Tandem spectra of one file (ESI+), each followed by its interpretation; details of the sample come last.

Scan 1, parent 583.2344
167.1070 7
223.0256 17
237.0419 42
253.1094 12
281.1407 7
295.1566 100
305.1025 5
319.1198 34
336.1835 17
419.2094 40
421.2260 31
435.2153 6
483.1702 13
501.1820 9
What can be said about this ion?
Not annotated. Observed at 8.5 min.

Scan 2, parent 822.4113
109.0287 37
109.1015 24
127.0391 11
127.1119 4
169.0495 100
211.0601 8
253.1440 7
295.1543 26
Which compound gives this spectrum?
C38H64NO18+; most likely C38H60O18 as [M+NH4]+. No structure assigned. (p = 0.93). Observed at 8.6 min.
Peaks: m/z 109.0287 C6H5O2+; m/z 109.1015 C8H13+; m/z 127.0391 C6H7O3+; m/z 169.0495 C8H9O4+; m/z 211.0601 C10H11O5+; m/z 253.1440 C14H21O4+; m/z 295.1543 C16H23O5+

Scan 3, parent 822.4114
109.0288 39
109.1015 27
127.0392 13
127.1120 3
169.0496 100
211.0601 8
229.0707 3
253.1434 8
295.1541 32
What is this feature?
C38H64NO18+; most likely C38H60O18 as [M+NH4]+. No structure assigned. (p = 0.93). Observed at 8.5 min.
Peaks: m/z 109.0288 C6H5O2+; m/z 109.1015 C8H13+; m/z 127.0392 C6H7O3+; m/z 169.0496 C8H9O4+; m/z 211.0601 C10H11O5+; m/z 253.1434 C14H21O4+; m/z 295.1541 C16H23O5+

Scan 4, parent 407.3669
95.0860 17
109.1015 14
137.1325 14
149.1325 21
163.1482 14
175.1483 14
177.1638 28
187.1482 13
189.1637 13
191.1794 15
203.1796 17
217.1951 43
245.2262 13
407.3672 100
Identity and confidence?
Ion formula C30H47+; adduct and structure open. (p = 0.96). Observed at 8.5 min.
Peaks: m/z 95.0860 C7H11+; m/z 109.1015 C8H13+; m/z 137.1325 C10H17+; m/z 149.1325 C11H17+; m/z 163.1482 C12H19+; m/z 175.1483 C13H19+; m/z 177.1638 C13H21+; m/z 187.1482 C14H19+; m/z 189.1637 C14H21+; m/z 191.1794 C14H23+; m/z 203.1796 C15H23+; m/z 217.1951 C16H25+; m/z 245.2262 C18H29+; m/z 407.3672 precursor

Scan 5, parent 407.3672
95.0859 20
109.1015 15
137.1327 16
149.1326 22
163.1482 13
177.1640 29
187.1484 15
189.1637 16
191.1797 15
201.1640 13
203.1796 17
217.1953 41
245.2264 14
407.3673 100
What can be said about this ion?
Ion formula C30H47+; adduct and structure open. (p = 0.96). Observed at 8.6 min.
Peaks: m/z 95.0859 C7H11+; m/z 109.1015 C8H13+; m/z 137.1327 C10H17+; m/z 149.1326 C11H17+; m/z 163.1482 C12H19+; m/z 177.1640 C13H21+; m/z 187.1484 C14H19+; m/z 189.1637 C14H21+; m/z 191.1797 C14H23+; m/z 201.1640 C15H21+; m/z 203.1796 C15H23+; m/z 217.1953 C16H25+; m/z 245.2264 C18H29+; m/z 407.3673 precursor

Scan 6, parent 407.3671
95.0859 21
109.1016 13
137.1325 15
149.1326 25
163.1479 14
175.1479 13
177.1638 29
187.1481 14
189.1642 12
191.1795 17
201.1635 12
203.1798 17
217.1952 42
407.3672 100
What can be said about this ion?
Ion formula C30H47+; adduct and structure open. (p = 0.96). Observed at 8.6 min.
Peaks: m/z 95.0859 C7H11+; m/z 109.1016 C8H13+; m/z 137.1325 C10H17+; m/z 149.1326 C11H17+; m/z 163.1479 C12H19+; m/z 175.1479 C13H19+; m/z 177.1638 C13H21+; m/z 187.1481 C14H19+; m/z 189.1642 C14H21+; m/z 191.1795 C14H23+; m/z 201.1635 C15H21+; m/z 203.1798 C15H23+; m/z 217.1952 C16H25+; m/z 407.3672 precursor

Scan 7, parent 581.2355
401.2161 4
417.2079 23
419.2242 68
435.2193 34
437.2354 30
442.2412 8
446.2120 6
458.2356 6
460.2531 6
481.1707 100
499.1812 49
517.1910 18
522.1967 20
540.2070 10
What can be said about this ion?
Unassigned. Observed at 8.5 min.

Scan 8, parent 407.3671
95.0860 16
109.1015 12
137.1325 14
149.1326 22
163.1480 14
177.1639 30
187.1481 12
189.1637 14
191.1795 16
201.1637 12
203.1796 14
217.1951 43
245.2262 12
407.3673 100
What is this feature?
Ion formula C30H47+; adduct and structure open. (p = 0.96). Observed at 8.6 min.
Peaks: m/z 95.0860 C7H11+; m/z 109.1015 C8H13+; m/z 137.1325 C10H17+; m/z 149.1326 C11H17+; m/z 163.1480 C12H19+; m/z 177.1639 C13H21+; m/z 187.1481 C14H19+; m/z 189.1637 C14H21+; m/z 191.1795 C14H23+; m/z 201.1637 C15H21+; m/z 203.1796 C15H23+; m/z 217.1951 C16H25+; m/z 245.2262 C18H29+; m/z 407.3673 precursor

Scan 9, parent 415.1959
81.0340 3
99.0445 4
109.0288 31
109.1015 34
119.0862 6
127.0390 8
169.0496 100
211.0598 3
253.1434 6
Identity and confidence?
Ion formula C20H31O9+; adduct and structure open. (p = 0.99). Observed at 8.6 min.
Peaks: m/z 109.0288 C6H5O2+; m/z 109.1015 C8H13+; m/z 119.0862 C9H11+; m/z 127.0390 C6H7O3+; m/z 169.0496 C8H9O4+; m/z 253.1434 C14H21O4+

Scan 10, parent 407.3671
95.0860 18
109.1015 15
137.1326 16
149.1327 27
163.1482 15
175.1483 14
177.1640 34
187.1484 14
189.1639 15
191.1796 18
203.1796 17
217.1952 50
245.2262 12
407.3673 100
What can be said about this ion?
Ion formula C30H47+; adduct and structure open. (p = 0.96). Observed at 8.6 min.
Peaks: m/z 95.0860 C7H11+; m/z 109.1015 C8H13+; m/z 137.1326 C10H17+; m/z 149.1327 C11H17+; m/z 163.1482 C12H19+; m/z 175.1483 C13H19+; m/z 177.1640 C13H21+; m/z 187.1484 C14H19+; m/z 189.1639 C14H21+; m/z 191.1796 C14H23+; m/z 203.1796 C15H23+; m/z 217.1952 C16H25+; m/z 245.2262 C18H29+; m/z 407.3673 precursor

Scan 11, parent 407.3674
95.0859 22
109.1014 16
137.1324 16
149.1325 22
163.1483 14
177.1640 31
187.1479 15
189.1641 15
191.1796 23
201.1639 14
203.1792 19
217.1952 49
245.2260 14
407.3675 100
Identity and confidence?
Ion formula C30H47+; adduct and structure open. (p = 0.96). Observed at 8.6 min.
Peaks: m/z 95.0859 C7H11+; m/z 109.1014 C8H13+; m/z 137.1324 C10H17+; m/z 149.1325 C11H17+; m/z 163.1483 C12H19+; m/z 177.1640 C13H21+; m/z 187.1479 C14H19+; m/z 189.1641 C14H21+; m/z 191.1796 C14H23+; m/z 201.1639 C15H21+; m/z 203.1792 C15H23+; m/z 217.1952 C16H25+; m/z 245.2260 C18H29+; m/z 407.3675 precursor

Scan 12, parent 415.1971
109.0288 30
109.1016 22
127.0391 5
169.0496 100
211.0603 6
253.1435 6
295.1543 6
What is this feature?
Ion formula C20H31O9+; adduct and structure open. (p = 0.99). Observed at 8.5 min.
Peaks: m/z 109.0288 C6H5O2+; m/z 109.1016 C8H13+; m/z 127.0391 C6H7O3+; m/z 169.0496 C8H9O4+; m/z 211.0603 C10H11O5+; m/z 253.1435 C14H21O4+; m/z 295.1543 C16H23O5+

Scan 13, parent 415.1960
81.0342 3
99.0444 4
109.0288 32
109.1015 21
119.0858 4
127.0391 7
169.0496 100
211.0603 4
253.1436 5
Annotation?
Ion formula C20H31O9+; adduct and structure open. (p = 0.99). Observed at 8.5 min.
Peaks: m/z 109.0288 C6H5O2+; m/z 109.1015 C8H13+; m/z 127.0391 C6H7O3+; m/z 169.0496 C8H9O4+; m/z 253.1436 C14H21O4+

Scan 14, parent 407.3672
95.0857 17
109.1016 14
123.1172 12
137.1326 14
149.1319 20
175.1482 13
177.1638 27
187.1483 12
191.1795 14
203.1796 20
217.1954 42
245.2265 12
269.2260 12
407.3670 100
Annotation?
Ion formula C30H47+; adduct and structure open. (p = 0.96). Observed at 8.7 min.
Peaks: m/z 95.0857 C7H11+; m/z 109.1016 C8H13+; m/z 123.1172 C9H15+; m/z 137.1326 C10H17+; m/z 149.1319 C11H17+; m/z 175.1482 C13H19+; m/z 177.1638 C13H21+; m/z 187.1483 C14H19+; m/z 191.1795 C14H23+; m/z 203.1796 C15H23+; m/z 217.1954 C16H25+; m/z 245.2265 C18H29+; m/z 269.2260 C20H29+; m/z 407.3670 precursor
Candidates for C30H50O2 [M+H-2H2O]+, with the chance of each: Betulin, C=C(C)C1CCC2(CO)CCC3(C)C(CCC4C5(C)CCC(O)C(C)(C)C5CCC43C)C12 (13%); other (87%)

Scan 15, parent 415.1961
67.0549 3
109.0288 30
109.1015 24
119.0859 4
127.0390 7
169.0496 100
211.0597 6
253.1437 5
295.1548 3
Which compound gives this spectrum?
Ion formula C20H31O9+; adduct and structure open. (p = 0.99). Observed at 8.5 min.
Peaks: m/z 109.0288 C6H5O2+; m/z 109.1015 C8H13+; m/z 119.0859 C9H11+; m/z 127.0390 C6H7O3+; m/z 169.0496 C8H9O4+; m/z 211.0597 C10H11O5+; m/z 253.1437 C14H21O4+

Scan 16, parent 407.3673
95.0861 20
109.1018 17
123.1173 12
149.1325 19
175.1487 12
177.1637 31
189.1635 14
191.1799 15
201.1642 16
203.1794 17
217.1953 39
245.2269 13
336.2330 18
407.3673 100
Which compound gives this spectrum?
Ion formula C30H47+; adduct and structure open. (p = 0.96). Observed at 8.7 min.
Peaks: m/z 95.0861 C7H11+; m/z 109.1018 C8H13+; m/z 123.1173 C9H15+; m/z 149.1325 C11H17+; m/z 175.1487 C13H19+; m/z 177.1637 C13H21+; m/z 189.1635 C14H21+; m/z 191.1799 C14H23+; m/z 201.1642 C15H21+; m/z 203.1794 C15H23+; m/z 217.1953 C16H25+; m/z 245.2269 C18H29+; m/z 407.3673 precursor
Candidates for C30H50O2 [M+H-2H2O]+, with the chance of each: Betulin, C=C(C)C1CCC2(CO)CCC3(C)C(CCC4C5(C)CCC(O)C(C)(C)C5CCC43C)C12 (13%); other (87%)

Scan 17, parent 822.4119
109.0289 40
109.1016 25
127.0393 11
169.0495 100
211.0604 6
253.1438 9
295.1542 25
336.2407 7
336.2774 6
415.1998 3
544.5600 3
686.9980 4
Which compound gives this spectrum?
C38H64NO18+; most likely C38H60O18 as [M+NH4]+. No structure assigned. (p = 0.92). Observed at 8.6 min.
Peaks: m/z 109.0289 C6H5O2+; m/z 109.1016 C8H13+; m/z 127.0393 C6H7O3+; m/z 169.0495 C8H9O4+; m/z 211.0604 C10H11O5+; m/z 253.1438 C14H21O4+; m/z 295.1542 C16H23O5+

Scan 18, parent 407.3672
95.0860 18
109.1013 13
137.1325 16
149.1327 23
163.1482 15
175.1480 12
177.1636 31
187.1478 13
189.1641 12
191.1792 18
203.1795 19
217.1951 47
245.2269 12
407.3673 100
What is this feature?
Ion formula C30H47+; adduct and structure open. (p = 0.96). Observed at 8.6 min.
Peaks: m/z 95.0860 C7H11+; m/z 109.1013 C8H13+; m/z 137.1325 C10H17+; m/z 149.1327 C11H17+; m/z 163.1482 C12H19+; m/z 175.1480 C13H19+; m/z 177.1636 C13H21+; m/z 187.1478 C14H19+; m/z 189.1641 C14H21+; m/z 191.1792 C14H23+; m/z 203.1795 C15H23+; m/z 217.1951 C16H25+; m/z 245.2269 C18H29+; m/z 407.3673 precursor
Candidates for C30H50O2 [M+H-2H2O]+, with the chance of each: Betulin, C=C(C)C1CCC2(CO)CCC3(C)C(CCC4C5(C)CCC(O)C(C)(C)C5CCC43C)C12 (13%); other (87%)

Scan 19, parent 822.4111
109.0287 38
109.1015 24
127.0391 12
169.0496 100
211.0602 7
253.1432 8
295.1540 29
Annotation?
C38H64NO18+; most likely C38H60O18 as [M+NH4]+. No structure assigned. (p = 0.93). Observed at 8.5 min.
Peaks: m/z 109.0287 C6H5O2+; m/z 109.1015 C8H13+; m/z 127.0391 C6H7O3+; m/z 169.0496 C8H9O4+; m/z 211.0602 C10H11O5+; m/z 253.1432 C14H21O4+; m/z 295.1540 C16H23O5+

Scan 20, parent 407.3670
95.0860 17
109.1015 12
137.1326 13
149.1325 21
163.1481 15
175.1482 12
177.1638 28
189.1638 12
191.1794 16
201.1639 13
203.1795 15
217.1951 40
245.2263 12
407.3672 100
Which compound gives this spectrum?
Ion formula C30H47+; adduct and structure open. (p = 0.96). Observed at 8.5 min.
Peaks: m/z 95.0860 C7H11+; m/z 109.1015 C8H13+; m/z 137.1326 C10H17+; m/z 149.1325 C11H17+; m/z 163.1481 C12H19+; m/z 175.1482 C13H19+; m/z 177.1638 C13H21+; m/z 189.1638 C14H21+; m/z 191.1794 C14H23+; m/z 201.1639 C15H21+; m/z 203.1795 C15H23+; m/z 217.1951 C16H25+; m/z 245.2263 C18H29+; m/z 407.3672 precursor

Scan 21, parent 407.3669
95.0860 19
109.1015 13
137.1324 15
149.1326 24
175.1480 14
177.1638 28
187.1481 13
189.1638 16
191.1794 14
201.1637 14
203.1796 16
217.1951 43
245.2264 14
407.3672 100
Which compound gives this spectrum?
Ion formula C30H47+; adduct and structure open. (p = 0.96). Observed at 8.6 min.
Peaks: m/z 95.0860 C7H11+; m/z 109.1015 C8H13+; m/z 137.1324 C10H17+; m/z 149.1326 C11H17+; m/z 175.1480 C13H19+; m/z 177.1638 C13H21+; m/z 187.1481 C14H19+; m/z 189.1638 C14H21+; m/z 191.1794 C14H23+; m/z 201.1637 C15H21+; m/z 203.1796 C15H23+; m/z 217.1951 C16H25+; m/z 245.2264 C18H29+; m/z 407.3672 precursor

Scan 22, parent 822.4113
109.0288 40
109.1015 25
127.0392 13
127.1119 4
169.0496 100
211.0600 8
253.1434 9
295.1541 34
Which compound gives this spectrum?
C38H64NO18+; most likely C38H60O18 as [M+NH4]+. No structure assigned. (p = 0.93). Observed at 8.5 min.
Peaks: m/z 109.0288 C6H5O2+; m/z 109.1015 C8H13+; m/z 127.0392 C6H7O3+; m/z 169.0496 C8H9O4+; m/z 211.0600 C10H11O5+; m/z 253.1434 C14H21O4+; m/z 295.1541 C16H23O5+

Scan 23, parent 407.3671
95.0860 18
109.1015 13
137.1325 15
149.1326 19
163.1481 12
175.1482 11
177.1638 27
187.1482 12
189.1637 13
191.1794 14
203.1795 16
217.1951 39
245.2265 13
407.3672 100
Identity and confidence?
Ion formula C30H47+; adduct and structure open. (p = 0.96). Observed at 8.5 min.
Peaks: m/z 95.0860 C7H11+; m/z 109.1015 C8H13+; m/z 137.1325 C10H17+; m/z 149.1326 C11H17+; m/z 163.1481 C12H19+; m/z 175.1482 C13H19+; m/z 177.1638 C13H21+; m/z 187.1482 C14H19+; m/z 189.1637 C14H21+; m/z 191.1794 C14H23+; m/z 203.1795 C15H23+; m/z 217.1951 C16H25+; m/z 245.2265 C18H29+; m/z 407.3672 precursor

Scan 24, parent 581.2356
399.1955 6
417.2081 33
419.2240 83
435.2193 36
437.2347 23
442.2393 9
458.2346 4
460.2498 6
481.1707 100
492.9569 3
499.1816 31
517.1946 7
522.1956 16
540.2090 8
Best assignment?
No confident match or formula. Observed at 8.5 min.

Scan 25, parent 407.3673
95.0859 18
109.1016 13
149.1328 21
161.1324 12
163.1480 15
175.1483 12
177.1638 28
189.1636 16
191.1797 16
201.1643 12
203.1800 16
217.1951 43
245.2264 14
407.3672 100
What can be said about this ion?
Ion formula C30H47+; adduct and structure open. (p = 0.96). Observed at 8.6 min.
Peaks: m/z 95.0859 C7H11+; m/z 109.1016 C8H13+; m/z 149.1328 C11H17+; m/z 161.1324 C12H17+; m/z 163.1480 C12H19+; m/z 175.1483 C13H19+; m/z 177.1638 C13H21+; m/z 189.1636 C14H21+; m/z 191.1797 C14H23+; m/z 201.1643 C15H21+; m/z 203.1800 C15H23+; m/z 217.1951 C16H25+; m/z 245.2264 C18H29+; m/z 407.3672 precursor

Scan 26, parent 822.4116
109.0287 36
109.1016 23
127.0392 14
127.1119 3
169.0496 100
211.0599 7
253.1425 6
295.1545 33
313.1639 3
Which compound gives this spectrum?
C38H64NO18+; most likely C38H60O18 as [M+NH4]+. No structure assigned. (p = 0.93). Observed at 8.6 min.
Peaks: m/z 109.0287 C6H5O2+; m/z 109.1016 C8H13+; m/z 127.0392 C6H7O3+; m/z 169.0496 C8H9O4+; m/z 211.0599 C10H11O5+; m/z 295.1545 C16H23O5+

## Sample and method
Study organism: Viridiplantae
Mass spectrometer: Orbitrap Fusion
Setting: botanical garden, adult live plants
Data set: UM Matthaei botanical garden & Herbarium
